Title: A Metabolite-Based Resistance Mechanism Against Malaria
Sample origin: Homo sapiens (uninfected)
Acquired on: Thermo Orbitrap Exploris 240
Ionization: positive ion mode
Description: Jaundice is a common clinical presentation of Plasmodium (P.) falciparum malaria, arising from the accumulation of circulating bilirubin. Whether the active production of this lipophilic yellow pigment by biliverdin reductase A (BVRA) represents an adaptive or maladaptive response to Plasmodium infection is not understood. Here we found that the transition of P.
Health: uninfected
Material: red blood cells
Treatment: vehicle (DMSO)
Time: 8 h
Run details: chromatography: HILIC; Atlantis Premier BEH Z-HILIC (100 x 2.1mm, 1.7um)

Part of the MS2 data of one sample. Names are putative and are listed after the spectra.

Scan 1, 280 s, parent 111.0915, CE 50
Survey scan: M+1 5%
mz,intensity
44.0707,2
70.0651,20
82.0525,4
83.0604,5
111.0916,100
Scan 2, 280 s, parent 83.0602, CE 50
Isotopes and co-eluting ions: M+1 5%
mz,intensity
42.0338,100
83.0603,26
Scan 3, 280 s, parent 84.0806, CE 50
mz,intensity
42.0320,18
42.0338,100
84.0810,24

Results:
1 (111.0915): The ion is C6H11N2+. Estimated probability 1.00.
Peak formulas, by exact mass: m/z 70.0651 C4H8N+ (loss of C2H3N); m/z 83.0604 C4H7N2+ (loss of C2H4); m/z 111.0916 C6H11N2+ precursor
2 (83.0602): The ion is C4H7N2+.
Peak formulas, by exact mass: m/z 42.0338 C2H4N+ (loss of C2H3N); m/z 83.0603 C4H7N2+ precursor
3 (84.0806): The ion is C5H10N+. May be an in-source fragment.
Peak formulas, by exact mass: m/z 42.0338 C2H4N+ (loss of C3H6); m/z 84.0810 C5H10N+ precursor
